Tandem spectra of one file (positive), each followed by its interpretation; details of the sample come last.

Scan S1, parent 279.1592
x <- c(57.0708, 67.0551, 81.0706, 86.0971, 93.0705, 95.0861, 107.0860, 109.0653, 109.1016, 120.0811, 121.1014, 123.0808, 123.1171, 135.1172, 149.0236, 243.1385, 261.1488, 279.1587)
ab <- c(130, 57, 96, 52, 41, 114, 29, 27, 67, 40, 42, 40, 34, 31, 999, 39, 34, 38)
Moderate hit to Dibutyl phthalate, CCCCOC(=O)c1ccccc1C(=O)OCCCC; C16H22O4 as [M+H]+. The formula is firmer than the structure. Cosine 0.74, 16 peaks. Eluted at 12.8 min.
Peaks:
- 279.1587 C16H23O4+ precursor
- 149.0236 C8H5O3+
- 135.1172 C10H15+
- 123.1171 C9H15+
- 123.0808 C8H11O+
- 121.1014 C9H13+
- 109.1016 C8H13+
- 95.0861 C7H11+
- 93.0705 C7H9+
- 81.0706 C6H9+
- 67.0551 C5H7+

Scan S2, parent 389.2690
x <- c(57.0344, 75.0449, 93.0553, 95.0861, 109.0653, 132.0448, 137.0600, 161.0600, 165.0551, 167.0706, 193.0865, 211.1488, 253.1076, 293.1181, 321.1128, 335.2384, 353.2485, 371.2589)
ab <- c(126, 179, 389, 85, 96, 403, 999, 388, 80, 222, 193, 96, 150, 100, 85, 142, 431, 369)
Composition C24H37O4+; not identified further. Eluted at 12.8 min.
Peaks:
- 371.2589 C24H35O3+ (loss of H2O)
- 353.2485 C24H33O2+ (loss of 2 H2O)
- 335.2384 C24H31O+ (loss of 3 H2O)
- 211.1488 C16H19+
- 193.0865 C11H13O3+
- 167.0706 C9H11O3+
- 165.0551 C9H9O3+
- 161.0600 C10H9O2+
- 137.0600 C8H9O2+
- 109.0653 C7H9O+
- 95.0861 C7H11+
- 93.0553 C3H9O3+
- 75.0449 C3H7O2+
- 57.0344 C3H5O+

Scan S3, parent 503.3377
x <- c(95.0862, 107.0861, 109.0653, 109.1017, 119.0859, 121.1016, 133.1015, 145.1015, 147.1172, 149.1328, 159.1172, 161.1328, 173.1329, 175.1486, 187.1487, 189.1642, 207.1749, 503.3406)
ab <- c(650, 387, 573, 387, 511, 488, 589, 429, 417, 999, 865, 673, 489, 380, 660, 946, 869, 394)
Composition C30H47O6+; not identified further. Likely class: Prenol lipids. Eluted at 12.8 min.
Peaks:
- 503.3406 C30H47O6+ precursor
- 207.1749 C14H23O+
- 189.1642 C14H21+
- 187.1487 C14H19+
- 175.1486 C13H19+
- 173.1329 C13H17+
- 161.1328 C12H17+
- 159.1172 C12H15+
- 149.1328 C11H17+
- 147.1172 C11H15+
- 145.1015 C11H13+
- 133.1015 C10H13+
- 121.1016 C9H13+
- 119.0859 C9H11+
- 109.1017 C8H13+
- 109.0653 C7H9O+
- 107.0861 C8H11+
- 95.0862 C7H11+

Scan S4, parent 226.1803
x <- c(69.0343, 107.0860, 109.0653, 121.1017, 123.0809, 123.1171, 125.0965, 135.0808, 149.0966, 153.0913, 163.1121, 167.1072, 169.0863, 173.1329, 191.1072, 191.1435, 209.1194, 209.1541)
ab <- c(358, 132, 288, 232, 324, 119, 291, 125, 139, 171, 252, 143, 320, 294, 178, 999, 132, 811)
Composition C13H24NO2+; not identified further. Eluted at 12.8 min.
Peaks:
- 209.1541 C13H21O2+ (loss of NH3)
- 191.1435 C13H19O+ (loss of H2O + NH3)
- 173.1329 C13H17+ (loss of 2 H2O + NH3)
- 167.1072 C10H15O2+ (loss of C3H9N)
- 163.1121 C11H15O+ (loss of C2H9NO)
- 153.0913 C9H13O2+ (loss of C4H11N)
- 149.0966 C10H13O+ (loss of C3H11NO)
- 125.0965 C8H13O+
- 123.1171 C9H15+
- 123.0809 C8H11O+
- 121.1017 C9H13+
- 109.0653 C7H9O+
- 107.0860 C8H11+
- 69.0343 C4H5O+

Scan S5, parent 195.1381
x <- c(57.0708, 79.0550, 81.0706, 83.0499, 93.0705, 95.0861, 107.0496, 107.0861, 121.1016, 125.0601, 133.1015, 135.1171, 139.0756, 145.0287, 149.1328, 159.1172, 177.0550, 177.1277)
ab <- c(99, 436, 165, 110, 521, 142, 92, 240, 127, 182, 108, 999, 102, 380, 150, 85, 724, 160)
Composition C12H19O2+; not identified further. Eluted at 12.8 min.
Peaks:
- 177.1277 C12H17O+ (loss of H2O)
- 159.1172 C12H15+ (loss of 2 H2O)
- 149.1328 C11H17+ (loss of CH2O2)
- 139.0756 C8H11O2+ (loss of C4H8)
- 135.1171 C10H15+ (loss of C2H4O2)
- 133.1015 C10H13+ (loss of C2H6O2)
- 125.0601 C7H9O2+ (loss of C5H10)
- 121.1016 C9H13+ (loss of C3H6O2)
- 107.0861 C8H11+ (loss of C4H8O2)
- 107.0496 C7H7O+ (loss of C5H12O)
- 95.0861 C7H11+
- 93.0705 C7H9+
- 83.0499 C5H7O+
- 81.0706 C6H9+
- 79.0550 C6H7+
- 57.0708 C4H9+

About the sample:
Organism: Mus musculus
Acquired on: Q-Exactive
Study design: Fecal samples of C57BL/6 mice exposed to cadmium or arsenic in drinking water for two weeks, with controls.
Strain: C57BL/6
Material: feces
Time: 2 weeks exposure
Medium: drinking water
Method: nanoLC Q-Exactive positive DDA
Study: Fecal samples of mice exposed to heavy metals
